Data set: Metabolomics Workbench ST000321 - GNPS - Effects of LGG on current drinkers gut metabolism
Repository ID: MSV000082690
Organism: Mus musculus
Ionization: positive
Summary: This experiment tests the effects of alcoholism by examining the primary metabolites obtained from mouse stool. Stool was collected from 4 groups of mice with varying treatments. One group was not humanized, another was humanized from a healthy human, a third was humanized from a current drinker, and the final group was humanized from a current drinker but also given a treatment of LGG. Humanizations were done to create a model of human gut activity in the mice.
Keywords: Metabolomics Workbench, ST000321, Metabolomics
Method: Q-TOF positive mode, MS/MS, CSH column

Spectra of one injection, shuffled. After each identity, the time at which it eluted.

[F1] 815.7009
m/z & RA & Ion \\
60.0837 & 4 &  \\
83.0939 & 5 &  \\
104.1072 & 6 & C5H14NO+ \\
118.0883 & 7 &  \\
184.0719 & 100 & C5H15NO4P+ \\
184.1703 & 3 &  \\
658.8182 & 6 &  \\
815.6888 & 17 & precursor \\
sphingomyelin; SM 42:1;O2; C47H95N2O6P; [M+H]+. Sum composition; the individual chains are not resolved. Retention time: 7.6 min.

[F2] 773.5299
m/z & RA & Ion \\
151.1397 & 4 &  \\
195.0027 & 100 & C3H9NaO6P+ \\
503.2667 & 4 &  \\
579.5422 & 12 &  \\
601.5206 & 6 &  \\
773.5271 & 75 & precursor \\
C40H79NaO10P+; most likely C40H79O10P as [M+Na]+. No structure assigned. Likely class: Glycerophospholipids. Retention time: 5.7 min.

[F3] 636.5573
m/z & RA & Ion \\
69.0704 & 18 & C5H9+ \\
107.0875 & 7 &  \\
141.1253 & 9 &  \\
147.1170 & 17 & C11H15+ \\
163.1523 & 5 &  \\
261.0859 & 13 &  \\
265.2499 & 9 &  \\
265.9237 & 11 &  \\
337.2750 & 93 & C24H35N+• \\
339.2899 & 100 & C24H37N+• \\
339.3735 & 10 &  \\
339.6973 & 7 &  \\
349.0563 & 6 &  \\
407.3008 & 9 &  \\
419.3400 & 8 &  \\
491.4252 & 7 &  \\
601.5262 & 72 &  \\
623.3090 & 12 &  \\
Ion formula C39H74NO5+; adduct and structure open. Retention time: 6.6 min.

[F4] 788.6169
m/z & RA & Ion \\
86.0988 & 7 &  \\
89.0633 & 14 &  \\
94.9904 & 11 &  \\
101.0977 & 5 &  \\
104.1041 & 11 &  \\
114.1047 & 8 &  \\
184.0728 & 100 & C5H15NO4P+ \\
184.1472 & 7 &  \\
280.7057 & 5 &  \\
380.3236 & 5 &  \\
385.3705 & 7 &  \\
466.4308 & 6 &  \\
504.4483 & 10 &  \\
594.6722 & 5 &  \\
605.2559 & 5 &  \\
639.5876 & 5 & C40H79O5+ \\
663.8346 & 9 &  \\
788.6190 & 75 & precursor \\
[M+H]+ of PC 36:1, C44H86NO8P (rule-based lipid annotation). Only the total of carbons and double bonds is known. Retention time: 6.4 min.

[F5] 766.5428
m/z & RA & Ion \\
44.0491 & 6 & C2H6N+ \\
81.0719 & 6 &  \\
265.1963 & 5 &  \\
341.2435 & 3 &  \\
341.3055 & 21 & C24H39N+• \\
409.3446 & 3 &  \\
625.5184 & 100 &  \\
626.5236 & 10 &  \\
C43H77NO8P+; most likely C43H76NO8P as [M+H]+. No structure assigned. Retention time: 5.5 min.

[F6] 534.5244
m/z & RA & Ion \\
44.0498 & 5 & C2H6N+ \\
70.0630 & 6 &  \\
252.2604 & 14 &  \\
264.2674 & 100 & C18H34N+ \\
270.2727 & 5 &  \\
282.2764 & 17 &  \\
Lipid: Cer 18:1;O2/17:0 (C35H69NO3, [M+H-H2O]+). Retention time: 6.1 min.

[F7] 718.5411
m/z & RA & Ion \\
41.0493 & 10 &  \\
81.0752 & 9 &  \\
91.0684 & 8 &  \\
95.0844 & 9 & C7H11+ \\
166.0637 & 17 & C12H8N+ \\
184.0754 & 47 & C12H10NO+ \\
264.1357 & 7 & C11H23NO4P+ \\
277.9795 & 7 &  \\
337.1611 & 7 &  \\
377.8415 & 8 &  \\
398.8998 & 6 &  \\
413.0967 & 24 &  \\
413.1762 & 7 &  \\
455.3299 & 6 &  \\
577.5170 & 100 & C37H69O4+ \\
578.0875 & 8 &  \\
578.5377 & 14 &  \\
603.5277 & 25 &  \\
The ion is best explained as C39H77NO8P+. Retention time: 5.9 min.

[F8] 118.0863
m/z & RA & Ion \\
58.0651 & 100 & C3H8N+ (loss of C2H4O2) \\
59.0775 & 9 &  \\
90.9168 & 8 &  \\
93.0294 & 9 &  \\
100.9924 & 8 &  \\
Ion formula C5H12NO2+; adduct and structure open. Retention time: 9.1 min.
